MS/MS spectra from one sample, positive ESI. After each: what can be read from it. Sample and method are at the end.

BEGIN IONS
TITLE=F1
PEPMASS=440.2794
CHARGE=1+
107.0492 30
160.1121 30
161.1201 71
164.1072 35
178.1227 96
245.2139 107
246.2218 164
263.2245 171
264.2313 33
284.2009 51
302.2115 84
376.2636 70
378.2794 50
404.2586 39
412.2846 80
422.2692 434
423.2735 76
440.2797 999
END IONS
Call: Composition C27H38NO4+; not identified further. Likely class: Carboxylic acids and derivatives. (p = 1.00). Elutes at 322 s.
Assigned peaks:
  m/z 107.0492 C7H7O+
  m/z 160.1121 C11H14N+
  m/z 161.1201 C11H15N+•
  m/z 164.1072 C10H14NO+
  m/z 178.1227 C11H16NO+
  m/z 245.2139 C17H27N+•
  m/z 246.2218 C17H28N+ loss of C10H10O4
  m/z 263.2245 C17H29NO+•
  m/z 284.2009 C19H26NO+ loss of C8H12O3
  m/z 302.2115 C19H28NO2+ loss of C8H10O2
  m/z 376.2636 C26H34NO+ loss of CH2O2 + H2O
  m/z 378.2794 C26H36NO+ loss of CH2O3
  m/z 404.2586 C27H34NO2+ loss of 2 H2O
  m/z 412.2846 C26H38NO3+ loss of CO
  m/z 422.2692 C27H36NO3+ loss of H2O
  m/z 440.2797 precursor

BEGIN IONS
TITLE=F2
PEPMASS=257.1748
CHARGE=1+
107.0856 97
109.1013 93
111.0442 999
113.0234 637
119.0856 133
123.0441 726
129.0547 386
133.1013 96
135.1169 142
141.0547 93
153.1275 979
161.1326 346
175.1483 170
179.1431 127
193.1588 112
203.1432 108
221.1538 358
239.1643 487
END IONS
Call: Likely formula C14H24O4 ([M+H]+, ion C14H25O4+). (p = 0.90). Elutes at 299 s.
Assigned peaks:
  m/z 107.0856 C8H11+ loss of C6H14O4
  m/z 109.1013 C8H13+ loss of C6H12O4
  m/z 111.0442 C6H7O2+ loss of C8H18O2
  m/z 113.0234 C5H5O3+ loss of C9H20O
  m/z 119.0856 C9H11+ loss of C5H14O4
  m/z 123.0441 C7H7O2+ loss of C7H18O2
  m/z 129.0547 C6H9O3+ loss of C8H16O
  m/z 133.1013 C10H13+ loss of C4H12O4
  m/z 135.1169 C10H15+ loss of C4H10O4
  m/z 141.0547 C7H9O3+ loss of C7H16O
  m/z 153.1275 C10H17O+ loss of C4H8O3
  m/z 161.1326 C12H17+ loss of C2H8O4
  m/z 175.1483 C13H19+ loss of CH6O4
  m/z 179.1431 C12H19O+ loss of C2H6O3
  m/z 193.1588 C13H21O+ loss of CH2O2 + H2O
  m/z 203.1432 C14H19O+ loss of 3 H2O
  m/z 221.1538 C14H21O2+ loss of 2 H2O
  m/z 239.1643 C14H23O3+ loss of H2O

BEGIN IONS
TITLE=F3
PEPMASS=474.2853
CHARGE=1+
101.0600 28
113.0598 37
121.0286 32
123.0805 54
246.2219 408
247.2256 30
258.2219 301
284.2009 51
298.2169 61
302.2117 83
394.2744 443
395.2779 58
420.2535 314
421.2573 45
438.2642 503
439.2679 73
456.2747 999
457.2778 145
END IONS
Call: Composition C27H40NO6+; not identified further. (p = 0.92). Elutes at 337 s.
Assigned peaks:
  m/z 123.0805 C8H11O+
  m/z 246.2219 C17H28N+
  m/z 258.2219 C18H28N+
  m/z 284.2009 C19H26NO+ loss of C8H14O5
  m/z 298.2169 C20H28NO+ loss of C7H12O5
  m/z 302.2117 C19H28NO2+ loss of C8H12O4
  m/z 394.2744 C26H36NO2+ loss of CH4O4
  m/z 420.2535 C27H34NO3+ loss of 3 H2O
  m/z 438.2642 C27H36NO4+ loss of 2 H2O
  m/z 456.2747 C27H38NO5+ loss of H2O

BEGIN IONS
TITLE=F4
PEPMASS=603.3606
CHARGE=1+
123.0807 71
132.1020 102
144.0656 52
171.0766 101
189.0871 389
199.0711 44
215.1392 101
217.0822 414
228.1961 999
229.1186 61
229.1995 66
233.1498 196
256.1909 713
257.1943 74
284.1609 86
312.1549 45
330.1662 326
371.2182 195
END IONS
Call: Likely formula C28H50N4O10 ([M+H]+, ion C28H51N4O10+). (p = 0.99). Elutes at 325 s.
Assigned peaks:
  m/z 123.0807 C8H11O+
  m/z 132.1020 C6H14NO2+
  m/z 144.0656 C6H10NO3+
  m/z 171.0766 C7H11N2O3+
  m/z 189.0871 C7H13N2O4+
  m/z 199.0711 C8H11N2O4+
  m/z 215.1392 C10H19N2O3+
  m/z 217.0822 C8H13N2O5+
  m/z 228.1961 C13H26NO2+
  m/z 229.1186 C10H17N2O4+
  m/z 233.1498 C10H21N2O4+
  m/z 256.1909 C14H26NO3+
  m/z 284.1609 C13H22N3O4+
  m/z 312.1549 C14H22N3O5+
  m/z 330.1662 C14H24N3O6+
  m/z 371.2182 C18H31N2O6+

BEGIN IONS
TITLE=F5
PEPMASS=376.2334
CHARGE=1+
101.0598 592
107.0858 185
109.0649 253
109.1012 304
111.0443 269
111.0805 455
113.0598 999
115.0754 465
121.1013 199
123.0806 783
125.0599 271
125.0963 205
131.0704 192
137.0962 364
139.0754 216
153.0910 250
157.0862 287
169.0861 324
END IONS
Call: Likely formula C18H30O7 ([M+NH4]+, ion C18H34NO7+). (p = 0.95). Elutes at 327 s.
Assigned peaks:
  m/z 101.0598 C5H9O2+
  m/z 107.0858 C8H11+
  m/z 109.0649 C7H9O+
  m/z 109.1012 C8H13+
  m/z 111.0443 C6H7O2+
  m/z 111.0805 C7H11O+
  m/z 113.0598 C6H9O2+
  m/z 115.0754 C6H11O2+
  m/z 121.1013 C9H13+
  m/z 123.0806 C8H11O+
  m/z 125.0599 C7H9O2+
  m/z 125.0963 C8H13O+
  m/z 131.0704 C6H11O3+
  m/z 137.0962 C9H13O+
  m/z 139.0754 C8H11O2+
  m/z 153.0910 C9H13O2+
  m/z 157.0862 C8H13O3+
  m/z 169.0861 C9H13O3+

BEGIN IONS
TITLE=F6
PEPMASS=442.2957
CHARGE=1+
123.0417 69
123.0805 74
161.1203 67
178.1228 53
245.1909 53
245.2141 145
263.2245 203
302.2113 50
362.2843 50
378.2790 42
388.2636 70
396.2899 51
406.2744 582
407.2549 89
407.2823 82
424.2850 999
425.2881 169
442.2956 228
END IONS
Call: Composition C27H40NO4+; not identified further. (p = 1.00). Elutes at 346 s.
Assigned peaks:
  m/z 123.0805 C8H11O+
  m/z 178.1228 C11H16NO+
  m/z 245.1909 C17H25O+ loss of C10H15NO3
  m/z 245.2141 C17H27N+•
  m/z 263.2245 C17H29NO+•
  m/z 302.2113 C19H28NO2+ loss of C8H12O2
  m/z 362.2843 C26H36N+ loss of CH4O4
  m/z 378.2790 C26H36NO+ loss of CH2O2 + H2O
  m/z 388.2636 C27H34NO+ loss of 3 H2O
  m/z 396.2899 C26H38NO2+ loss of CH2O2
  m/z 406.2744 C27H36NO2+ loss of 2 H2O
  m/z 424.2850 C27H38NO3+ loss of H2O
  m/z 442.2956 precursor

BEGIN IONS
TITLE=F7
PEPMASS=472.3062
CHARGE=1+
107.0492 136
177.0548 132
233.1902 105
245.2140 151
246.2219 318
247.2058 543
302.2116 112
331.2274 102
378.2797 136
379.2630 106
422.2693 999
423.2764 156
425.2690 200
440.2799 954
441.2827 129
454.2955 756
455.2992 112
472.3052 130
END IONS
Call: Composition C28H42NO5+; not identified further. (p = 0.92). Elutes at 332 s.
Assigned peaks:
  m/z 107.0492 C7H7O+
  m/z 177.0548 C10H9O3+
  m/z 233.1902 C16H25O+
  m/z 245.2140 C17H27N+•
  m/z 246.2219 C17H28N+
  m/z 247.2058 C17H27O+
  m/z 302.2116 C19H28NO2+ loss of C9H14O3
  m/z 331.2274 C21H31O3+ loss of C7H11NO2
  m/z 378.2797 C26H36NO+ loss of C2H6O4
  m/z 379.2630 C26H35O2+ loss of C2H7NO3
  m/z 422.2693 C27H36NO3+ loss of CH6O2
  m/z 423.2764 C27H37NO3+•
  m/z 425.2690 C27H37O4+ loss of CH5NO
  m/z 440.2799 C27H38NO4+ loss of CH4O
  m/z 454.2955 C28H40NO4+ loss of H2O
  m/z 472.3052 precursor

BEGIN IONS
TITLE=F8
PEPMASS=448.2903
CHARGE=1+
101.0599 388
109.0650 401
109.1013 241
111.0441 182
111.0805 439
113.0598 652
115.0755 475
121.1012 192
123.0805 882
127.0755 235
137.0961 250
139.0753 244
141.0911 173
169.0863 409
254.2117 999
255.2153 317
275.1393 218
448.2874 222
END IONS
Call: Composition C22H42NO8+; not identified further. (p = 0.98). Elutes at 336 s.
Assigned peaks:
  m/z 101.0599 C5H9O2+
  m/z 109.0650 C7H9O+
  m/z 109.1013 C8H13+
  m/z 111.0441 C6H7O2+
  m/z 111.0805 C7H11O+
  m/z 113.0598 C6H9O2+
  m/z 115.0755 C6H11O2+
  m/z 121.1012 C9H13+
  m/z 123.0805 C8H11O+
  m/z 127.0755 C7H11O2+
  m/z 137.0961 C9H13O+
  m/z 139.0753 C8H11O2+
  m/z 141.0911 C8H13O2+
  m/z 169.0863 C9H13O3+
  m/z 254.2117 C15H28NO2+ loss of C7H14O6
  m/z 448.2874 precursor

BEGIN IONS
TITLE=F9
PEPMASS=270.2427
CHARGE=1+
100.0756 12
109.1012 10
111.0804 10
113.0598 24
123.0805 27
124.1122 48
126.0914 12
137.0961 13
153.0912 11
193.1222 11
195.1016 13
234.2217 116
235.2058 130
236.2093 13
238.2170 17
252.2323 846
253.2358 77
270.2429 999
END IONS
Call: Likely formula C16H31NO2 ([M+H]+, ion C16H32NO2+). (p = 0.87). Elutes at 293 s.
Chance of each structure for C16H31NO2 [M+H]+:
  CCCCCCCC1CC(O)CC2(CCCCN2)O1 (in silico): 0.12
  other: 0.88
Assigned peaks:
  m/z 124.1122 C8H14N+ loss of C8H18O2
  m/z 234.2217 C16H28N+ loss of 2 H2O
  m/z 235.2058 C16H27O+ loss of H2O + NH3
  m/z 252.2323 C16H30NO+ loss of H2O
  m/z 270.2429 precursor

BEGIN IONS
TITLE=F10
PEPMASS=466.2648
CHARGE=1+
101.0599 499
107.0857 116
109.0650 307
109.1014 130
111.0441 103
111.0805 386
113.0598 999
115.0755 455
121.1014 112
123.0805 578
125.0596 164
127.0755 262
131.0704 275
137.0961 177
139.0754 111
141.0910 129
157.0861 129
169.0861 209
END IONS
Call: Likely formula C21H36O10 ([M+NH4]+, ion C21H40NO10+). (p = 0.90). Elutes at 336 s.
Assigned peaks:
  m/z 101.0599 C5H9O2+
  m/z 107.0857 C8H11+
  m/z 109.0650 C7H9O+
  m/z 109.1014 C8H13+
  m/z 111.0441 C6H7O2+
  m/z 111.0805 C7H11O+
  m/z 113.0598 C6H9O2+
  m/z 115.0755 C6H11O2+
  m/z 121.1014 C9H13+
  m/z 123.0805 C8H11O+
  m/z 125.0596 C7H9O2+
  m/z 127.0755 C7H11O2+
  m/z 131.0704 C6H11O3+
  m/z 137.0961 C9H13O+
  m/z 139.0754 C8H11O2+
  m/z 141.0910 C8H13O2+
  m/z 157.0861 C8H13O3+
  m/z 169.0861 C9H13O3+

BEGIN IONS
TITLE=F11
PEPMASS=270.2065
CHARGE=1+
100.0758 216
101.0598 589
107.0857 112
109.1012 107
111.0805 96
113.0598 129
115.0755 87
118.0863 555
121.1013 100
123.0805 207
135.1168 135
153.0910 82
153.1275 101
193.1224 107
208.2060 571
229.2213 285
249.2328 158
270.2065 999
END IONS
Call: Composition C15H28NO3+; not identified further. (p = 1.00). Elutes at 327 s.
Assigned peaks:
  m/z 100.0758 C5H10NO+ loss of C10H18O2
  m/z 101.0598 C5H9O2+ loss of C10H19NO
  m/z 107.0857 C8H11+ loss of C7H17NO3
  m/z 109.1012 C8H13+ loss of C7H15NO3
  m/z 111.0805 C7H11O+ loss of C8H17NO2
  m/z 113.0598 C6H9O2+ loss of C9H19NO
  m/z 115.0755 C6H11O2+ loss of C9H17NO
  m/z 118.0863 C5H12NO2+ loss of C10H16O
  m/z 121.1013 C9H13+ loss of C6H15NO3
  m/z 123.0805 C8H11O+ loss of C7H17NO2
  m/z 135.1168 C10H15+ loss of C5H13NO3
  m/z 153.0910 C9H13O2+ loss of C6H15NO
  m/z 153.1275 C10H17O+ loss of C5H11NO2
  m/z 193.1224 C12H17O2+ loss of C3H11NO
  m/z 208.2060 C14H26N+ loss of CH2O3
  m/z 270.2065 precursor

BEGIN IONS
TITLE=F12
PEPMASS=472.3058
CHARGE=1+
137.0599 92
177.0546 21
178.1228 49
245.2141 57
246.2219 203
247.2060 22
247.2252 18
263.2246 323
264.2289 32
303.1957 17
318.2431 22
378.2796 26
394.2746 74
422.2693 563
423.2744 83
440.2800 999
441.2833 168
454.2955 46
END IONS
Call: Composition C28H42NO5+; not identified further. (p = 0.98). Elutes at 298 s.
Assigned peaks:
  m/z 137.0599 C8H9O2+
  m/z 178.1228 C11H16NO+
  m/z 246.2219 C17H28N+
  m/z 263.2246 C17H29NO+•
  m/z 394.2746 C26H36NO2+ loss of C2H6O3
  m/z 422.2693 C27H36NO3+ loss of CH6O2
  m/z 440.2800 C27H38NO4+ loss of CH4O
  m/z 454.2955 C28H40NO4+ loss of H2O

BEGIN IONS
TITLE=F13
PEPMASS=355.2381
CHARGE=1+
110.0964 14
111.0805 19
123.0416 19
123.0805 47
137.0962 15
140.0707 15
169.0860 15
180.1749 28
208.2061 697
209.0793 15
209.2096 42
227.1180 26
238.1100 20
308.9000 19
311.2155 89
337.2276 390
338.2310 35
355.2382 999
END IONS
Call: Composition C22H31N2O2+; not identified further. (p = 0.95). Elutes at 328 s.
Assigned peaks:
  m/z 123.0805 C8H11O+
  m/z 180.1749 C12H22N+ loss of C10H9NO2
  m/z 208.2061 C14H26N+ loss of C8H5NO2
  m/z 337.2276 C22H29N2O+ loss of H2O
  m/z 355.2382 precursor

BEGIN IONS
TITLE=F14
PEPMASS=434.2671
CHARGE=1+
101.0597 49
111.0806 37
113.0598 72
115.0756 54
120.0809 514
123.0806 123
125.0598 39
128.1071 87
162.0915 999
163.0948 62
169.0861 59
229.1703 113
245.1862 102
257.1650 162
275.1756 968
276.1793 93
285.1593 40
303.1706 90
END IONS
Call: Likely formula C23H35N3O5 ([M+H]+, ion C23H36N3O5+). (p = 0.97). Elutes at 294 s.
Assigned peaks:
  m/z 101.0597 C5H9O2+
  m/z 113.0598 C6H9O2+
  m/z 115.0756 C6H11O2+
  m/z 120.0809 C8H10N+
  m/z 123.0806 C8H11O+
  m/z 128.1071 C7H14NO+
  m/z 162.0915 C10H12NO+
  m/z 169.0861 C9H13O3+
  m/z 229.1703 C15H21N2+
  m/z 245.1862 C12H25N2O3+ loss of C11H11NO2
  m/z 257.1650 C16H21N2O+ loss of C7H15NO4
  m/z 275.1756 C16H23N2O2+ loss of C7H13NO3
  m/z 285.1593 C17H21N2O2+ loss of C6H15NO3
  m/z 303.1706 C17H23N2O3+ loss of C6H13NO2

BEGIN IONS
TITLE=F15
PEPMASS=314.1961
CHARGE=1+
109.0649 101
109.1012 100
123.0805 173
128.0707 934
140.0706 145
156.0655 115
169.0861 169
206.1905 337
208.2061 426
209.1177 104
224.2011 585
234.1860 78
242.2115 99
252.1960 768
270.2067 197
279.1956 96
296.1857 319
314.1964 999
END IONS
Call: Composition C16H28NO5+; not identified further. (p = 0.99). Elutes at 342 s.
Assigned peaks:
  m/z 109.0649 C7H9O+
  m/z 109.1012 C8H13+
  m/z 123.0805 C8H11O+ loss of C8H17NO4
  m/z 128.0707 C6H10NO2+ loss of C10H18O3
  m/z 140.0706 C7H10NO2+ loss of C9H18O3
  m/z 156.0655 C7H10NO3+ loss of C9H18O2
  m/z 169.0861 C9H13O3+ loss of C7H15NO2
  m/z 206.1905 C14H24N+ loss of C2H4O5
  m/z 208.2061 C14H26N+ loss of C2H2O5
  m/z 209.1177 C12H17O3+ loss of C4H11NO2
  m/z 224.2011 C14H26NO+ loss of C2H2O4
  m/z 234.1860 C15H24NO+ loss of CH4O4
  m/z 242.2115 C14H28NO2+ loss of C2O3
  m/z 252.1960 C15H26NO2+ loss of CH2O3
  m/z 270.2067 C15H28NO3+ loss of CO2
  m/z 296.1857 C16H26NO4+ loss of H2O
  m/z 314.1964 precursor

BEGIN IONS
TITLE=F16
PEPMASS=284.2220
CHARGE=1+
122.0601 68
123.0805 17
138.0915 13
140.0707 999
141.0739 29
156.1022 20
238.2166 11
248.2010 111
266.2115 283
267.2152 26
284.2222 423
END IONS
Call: Likely formula C16H29NO3 ([M+H]+, ion C16H30NO3+). (p = 0.91). Elutes at 303 s.
Assigned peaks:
  m/z 122.0601 C7H8NO+ loss of C9H22O2
  m/z 140.0707 C7H10NO2+ loss of C9H20O
  m/z 248.2010 C16H26NO+ loss of 2 H2O
  m/z 266.2115 C16H28NO2+ loss of H2O
  m/z 284.2222 precursor

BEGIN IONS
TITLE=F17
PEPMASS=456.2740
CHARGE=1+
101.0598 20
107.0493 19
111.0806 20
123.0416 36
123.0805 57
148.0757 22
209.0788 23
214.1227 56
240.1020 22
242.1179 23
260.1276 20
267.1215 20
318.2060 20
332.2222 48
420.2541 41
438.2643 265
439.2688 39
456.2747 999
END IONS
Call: Ion formula probably C27H38NO5+. (p = 0.85). Elutes at 310 s.
Assigned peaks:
  m/z 101.0598 C5H9O2+
  m/z 107.0493 C7H7O+
  m/z 111.0806 C7H11O+
  m/z 123.0805 C8H11O+
  m/z 148.0757 C9H10NO+
  m/z 214.1227 C14H16NO+
  m/z 240.1020 C15H14NO2+
  m/z 242.1179 C15H16NO2+
  m/z 260.1276 C15H18NO3+ loss of C12H20O2
  m/z 318.2060 C19H28NO3+ loss of C8H10O2
  m/z 332.2222 C20H30NO3+ loss of C7H8O2
  m/z 420.2541 C27H34NO3+ loss of 2 H2O
  m/z 438.2643 C27H36NO4+ loss of H2O
  m/z 456.2747 precursor

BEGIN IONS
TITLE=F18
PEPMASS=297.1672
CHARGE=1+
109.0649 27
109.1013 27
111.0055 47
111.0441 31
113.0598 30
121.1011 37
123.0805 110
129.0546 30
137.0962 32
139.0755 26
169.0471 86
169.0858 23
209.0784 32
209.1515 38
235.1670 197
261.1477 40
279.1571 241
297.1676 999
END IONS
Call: Likely formula C14H26O5 ([M+Na]+, ion C14H26NaO5+). (p = 0.90). Elutes at 299 s.
Assigned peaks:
  m/z 109.0649 C7H9O+ loss of C7H17NaO4
  m/z 109.1013 C8H13+ loss of C6H13NaO5
  m/z 111.0055 C3H4NaO3+ loss of C11H22O2
  m/z 111.0441 C6H7O2+ loss of C8H19NaO3
  m/z 113.0598 C6H9O2+ loss of C8H17NaO3
  m/z 121.1011 C9H13+ loss of C5H13NaO5
  m/z 123.0805 C8H11O+ loss of C6H15NaO4
  m/z 129.0546 C6H9O3+ loss of C8H17NaO2
  m/z 137.0962 C9H13O+ loss of C5H13NaO4
  m/z 139.0755 C8H11O2+ loss of C6H15NaO3
  m/z 169.0471 C6H10NaO4+ loss of C8H16O
  m/z 169.0858 C9H13O3+ loss of C5H13NaO2
  m/z 209.0784 C9H14NaO4+ loss of C5H12O
  m/z 209.1515 C11H22NaO2+ loss of C3H4O3
  m/z 235.1670 C13H24NaO2+ loss of CH2O3
  m/z 279.1571 C14H24NaO4+ loss of H2O
  m/z 297.1676 precursor

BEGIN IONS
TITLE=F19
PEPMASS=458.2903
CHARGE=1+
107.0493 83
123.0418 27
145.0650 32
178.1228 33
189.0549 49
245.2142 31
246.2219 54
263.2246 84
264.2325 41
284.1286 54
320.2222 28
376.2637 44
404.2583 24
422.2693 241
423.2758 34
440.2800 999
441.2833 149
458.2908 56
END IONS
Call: Composition C27H40NO5+; not identified further. (p = 1.00). Elutes at 296 s.
Assigned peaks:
  m/z 107.0493 C7H7O+
  m/z 189.0549 C11H9O3+
  m/z 246.2219 C17H28N+
  m/z 264.2325 C17H30NO+ loss of C10H10O4
  m/z 284.1286 C17H18NO3+ loss of C10H22O2
  m/z 376.2637 C26H34NO+ loss of CH6O4
  m/z 422.2693 C27H36NO3+ loss of 2 H2O
  m/z 440.2800 C27H38NO4+ loss of H2O
  m/z 458.2908 precursor

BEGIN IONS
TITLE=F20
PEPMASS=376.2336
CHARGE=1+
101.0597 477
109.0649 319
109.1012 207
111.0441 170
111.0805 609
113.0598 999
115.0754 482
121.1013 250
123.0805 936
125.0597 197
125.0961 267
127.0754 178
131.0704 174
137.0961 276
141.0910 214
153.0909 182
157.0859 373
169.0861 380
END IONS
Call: Likely formula C18H30O7 ([M+NH4]+, ion C18H34NO7+). (p = 0.96). Elutes at 302 s.
Assigned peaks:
  m/z 101.0597 C5H9O2+
  m/z 109.0649 C7H9O+
  m/z 109.1012 C8H13+
  m/z 111.0441 C6H7O2+
  m/z 111.0805 C7H11O+
  m/z 113.0598 C6H9O2+
  m/z 115.0754 C6H11O2+
  m/z 121.1013 C9H13+
  m/z 123.0805 C8H11O+
  m/z 125.0597 C7H9O2+
  m/z 125.0961 C8H13O+
  m/z 127.0754 C7H11O2+
  m/z 131.0704 C6H11O3+
  m/z 137.0961 C9H13O+
  m/z 141.0910 C8H13O2+
  m/z 153.0909 C9H13O2+
  m/z 157.0859 C8H13O3+
  m/z 169.0861 C9H13O3+

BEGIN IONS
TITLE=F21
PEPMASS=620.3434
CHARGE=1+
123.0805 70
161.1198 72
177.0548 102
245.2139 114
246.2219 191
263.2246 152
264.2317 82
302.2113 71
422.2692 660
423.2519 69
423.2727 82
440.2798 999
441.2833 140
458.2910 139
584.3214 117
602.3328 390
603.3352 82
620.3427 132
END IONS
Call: Composition C33H50NO10+; not identified further. (p = 0.96). Elutes at 276 s.
Assigned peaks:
  m/z 123.0805 C8H11O+
  m/z 177.0548 C10H9O3+
  m/z 245.2139 C17H27N+•
  m/z 246.2219 C17H28N+
  m/z 263.2246 C17H29NO+•
  m/z 264.2317 C17H30NO+
  m/z 302.2113 C19H28NO2+
  m/z 422.2692 C27H36NO3+ loss of C6H14O7
  m/z 423.2519 C27H35O4+ loss of C6H15NO6
  m/z 440.2798 C27H38NO4+ loss of C6H12O6
  m/z 458.2910 C27H40NO5+ loss of C6H10O5
  m/z 584.3214 C33H46NO8+ loss of 2 H2O
  m/z 602.3328 C33H48NO9+ loss of H2O
  m/z 620.3427 precursor

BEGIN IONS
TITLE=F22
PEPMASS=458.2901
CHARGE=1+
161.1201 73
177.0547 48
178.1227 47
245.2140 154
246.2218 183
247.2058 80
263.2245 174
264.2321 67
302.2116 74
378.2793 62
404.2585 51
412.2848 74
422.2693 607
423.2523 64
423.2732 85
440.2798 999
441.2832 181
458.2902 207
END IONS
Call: Composition C27H40NO5+; not identified further. (p = 1.00). Elutes at 317 s.
Assigned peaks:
  m/z 177.0547 C10H9O3+
  m/z 178.1227 C11H16NO+
  m/z 245.2140 C17H27N+•
  m/z 246.2218 C17H28N+
  m/z 247.2058 C17H27O+
  m/z 263.2245 C17H29NO+•
  m/z 264.2321 C17H30NO+ loss of C10H10O4
  m/z 302.2116 C19H28NO2+ loss of C8H12O3
  m/z 378.2793 C26H36NO+ loss of CH4O4
  m/z 404.2585 C27H34NO2+ loss of 3 H2O
  m/z 412.2848 C26H38NO3+ loss of CH2O2
  m/z 422.2693 C27H36NO3+ loss of 2 H2O
  m/z 423.2523 C27H35O4+ loss of H2O + NH3
  m/z 440.2798 C27H38NO4+ loss of H2O
  m/z 458.2902 precursor

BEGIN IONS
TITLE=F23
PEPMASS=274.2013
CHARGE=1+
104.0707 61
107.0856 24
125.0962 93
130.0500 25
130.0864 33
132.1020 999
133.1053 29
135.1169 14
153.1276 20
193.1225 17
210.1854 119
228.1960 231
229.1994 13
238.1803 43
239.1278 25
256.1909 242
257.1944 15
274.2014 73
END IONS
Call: Likely formula C14H27NO4 ([M+H]+, ion C14H28NO4+). Likely class: Carboxylic acids and derivatives. (p = 0.99). Elutes at 288 s.
Assigned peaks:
  m/z 104.0707 C4H10NO2+ loss of C10H18O2
  m/z 125.0962 C8H13O+ loss of C6H15NO3
  m/z 132.1020 C6H14NO2+ loss of C8H14O2
  m/z 210.1854 C13H24NO+ loss of CH2O2 + H2O
  m/z 228.1960 C13H26NO2+ loss of CH2O2
  m/z 238.1803 C14H24NO2+ loss of 2 H2O
  m/z 256.1909 C14H26NO3+ loss of H2O
  m/z 274.2014 precursor

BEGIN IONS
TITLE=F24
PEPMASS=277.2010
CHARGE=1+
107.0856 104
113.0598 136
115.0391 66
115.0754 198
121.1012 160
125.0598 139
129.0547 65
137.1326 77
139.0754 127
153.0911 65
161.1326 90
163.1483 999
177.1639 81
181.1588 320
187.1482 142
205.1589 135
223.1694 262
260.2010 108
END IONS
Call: Likely formula C14H28O5 ([M+H]+, ion C14H29O5+). (p = 1.00). Elutes at 289 s.
Assigned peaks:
  m/z 107.0856 C8H11+ loss of C6H18O5
  m/z 113.0598 C6H9O2+ loss of C8H20O3
  m/z 115.0391 C5H7O3+ loss of C9H22O2
  m/z 115.0754 C6H11O2+ loss of C8H18O3
  m/z 121.1012 C9H13+ loss of C5H16O5
  m/z 125.0598 C7H9O2+ loss of C7H20O3
  m/z 129.0547 C6H9O3+ loss of C8H20O2
  m/z 137.1326 C10H17+ loss of C4H12O5
  m/z 139.0754 C8H11O2+ loss of C6H18O3
  m/z 161.1326 C12H17+ loss of C2H12O5
  m/z 163.1483 C12H19+ loss of C2H10O5
  m/z 177.1639 C13H21+ loss of CH8O5
  m/z 181.1588 C12H21O+ loss of C2H8O4
  m/z 187.1482 C14H19+ loss of H10O5
  m/z 205.1589 C14H21O+ loss of H8O4
  m/z 223.1694 C14H23O2+ loss of 3 H2O

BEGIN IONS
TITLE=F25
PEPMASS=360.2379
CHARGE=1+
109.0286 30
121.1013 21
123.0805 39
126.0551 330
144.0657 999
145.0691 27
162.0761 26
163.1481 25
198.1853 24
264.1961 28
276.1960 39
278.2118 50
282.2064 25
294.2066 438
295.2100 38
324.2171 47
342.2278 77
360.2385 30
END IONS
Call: Composition C18H34NO6+; not identified further. (p = 1.00). Elutes at 272 s.
Assigned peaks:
  m/z 126.0551 C6H8NO2+
  m/z 144.0657 C6H10NO3+
  m/z 278.2118 C17H28NO2+ loss of CH6O4
  m/z 294.2066 C17H28NO3+ loss of CH6O3
  m/z 324.2171 C18H30NO4+ loss of 2 H2O
  m/z 342.2278 C18H32NO5+ loss of H2O
  m/z 360.2385 precursor

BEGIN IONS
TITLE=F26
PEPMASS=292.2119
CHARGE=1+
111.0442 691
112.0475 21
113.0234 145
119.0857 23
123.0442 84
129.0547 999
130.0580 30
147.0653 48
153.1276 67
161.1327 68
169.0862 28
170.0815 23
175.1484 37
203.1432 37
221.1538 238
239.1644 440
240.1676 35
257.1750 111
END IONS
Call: Likely formula C14H26O5 ([M+NH4]+, ion C14H30NO5+). (p = 0.99). Elutes at 299 s.
Assigned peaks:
  m/z 111.0442 C6H7O2+ loss of C8H23NO3
  m/z 113.0234 C5H5O3+ loss of C9H25NO2
  m/z 123.0442 C7H7O2+ loss of C7H23NO3
  m/z 129.0547 C6H9O3+ loss of C8H21NO2
  m/z 147.0653 C6H11O4+ loss of C8H19NO
  m/z 153.1276 C10H17O+ loss of C4H13NO4
  m/z 161.1327 C12H17+ loss of C2H13NO5
  m/z 221.1538 C14H21O2+ loss of H9NO3
  m/z 239.1644 C14H23O3+ loss of 2 H2O + NH3
  m/z 257.1750 C14H25O4+ loss of H2O + NH3

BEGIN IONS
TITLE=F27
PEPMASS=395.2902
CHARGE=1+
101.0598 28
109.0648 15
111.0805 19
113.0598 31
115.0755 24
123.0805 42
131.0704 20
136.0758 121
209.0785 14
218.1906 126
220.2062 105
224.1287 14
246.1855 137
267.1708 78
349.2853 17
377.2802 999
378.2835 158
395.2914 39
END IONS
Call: Composition C22H39N2O4+; not identified further. Likely class: Carboxylic acids and derivatives. (p = 1.00). Elutes at 314 s.
Assigned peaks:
  m/z 123.0805 C8H11O+
  m/z 136.0758 C8H10NO+
  m/z 218.1906 C15H24N+ loss of C7H15NO4
  m/z 220.2062 C15H26N+ loss of C7H13NO4
  m/z 246.1855 C16H24NO+ loss of C6H15NO3
  m/z 267.1708 C14H23N2O3+ loss of C8H16O
  m/z 377.2802 C22H37N2O3+ loss of H2O
  m/z 395.2914 precursor

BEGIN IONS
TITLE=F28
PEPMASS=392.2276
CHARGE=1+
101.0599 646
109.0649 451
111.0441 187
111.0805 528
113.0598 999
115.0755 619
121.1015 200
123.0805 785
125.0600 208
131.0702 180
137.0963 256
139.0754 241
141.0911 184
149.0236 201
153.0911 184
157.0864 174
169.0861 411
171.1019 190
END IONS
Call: Likely formula C18H30O8 ([M+NH4]+, ion C18H34NO8+). (p = 0.90). Elutes at 316 s.
Assigned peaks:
  m/z 101.0599 C5H9O2+
  m/z 109.0649 C7H9O+
  m/z 111.0441 C6H7O2+
  m/z 111.0805 C7H11O+
  m/z 113.0598 C6H9O2+
  m/z 115.0755 C6H11O2+
  m/z 121.1015 C9H13+
  m/z 123.0805 C8H11O+
  m/z 125.0600 C7H9O2+
  m/z 131.0702 C6H11O3+
  m/z 137.0963 C9H13O+
  m/z 139.0754 C8H11O2+
  m/z 141.0911 C8H13O2+
  m/z 149.0236 C8H5O3+
  m/z 153.0911 C9H13O2+
  m/z 157.0864 C8H13O3+
  m/z 169.0861 C9H13O3+
  m/z 171.1019 C9H15O3+

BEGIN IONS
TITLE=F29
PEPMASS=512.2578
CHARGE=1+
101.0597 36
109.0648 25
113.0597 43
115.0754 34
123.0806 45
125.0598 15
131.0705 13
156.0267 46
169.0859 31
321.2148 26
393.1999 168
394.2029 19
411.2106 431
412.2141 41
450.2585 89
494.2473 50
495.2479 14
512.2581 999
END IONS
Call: Likely formula C22H39N3O9 ([M+Na]+, ion C22H39N3NaO9+). (p = 0.95). Elutes at 271 s.
Assigned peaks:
  m/z 101.0597 C5H9O2+
  m/z 109.0648 C7H9O+
  m/z 113.0597 C6H9O2+
  m/z 115.0754 C6H11O2+
  m/z 123.0806 C8H11O+
  m/z 156.0267 C4H7NNaO4+
  m/z 169.0859 C9H13O3+
  m/z 321.2148 C16H30N2NaO3+ loss of C6H9NO6
  m/z 393.1999 C18H30N2NaO6+ loss of C4H9NO3
  m/z 411.2106 C18H32N2NaO7+ loss of C4H7NO2
  m/z 450.2585 C21H37N3NaO6+ loss of CH2O3
  m/z 494.2473 C22H37N3NaO8+ loss of H2O
  m/z 512.2581 precursor

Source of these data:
Organism: Pseudomonas sp. OV286
Acquired on: Q Exactive
Preparation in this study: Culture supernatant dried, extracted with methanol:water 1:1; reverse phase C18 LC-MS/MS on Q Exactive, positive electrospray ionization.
Medium: R2A
Method: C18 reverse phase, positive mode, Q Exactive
Extract: methanol-water (1:1)
Material: culture supernatant
Strain: Pseudomonas sp. OV286
Study: Populus trees 153 microbial isolates
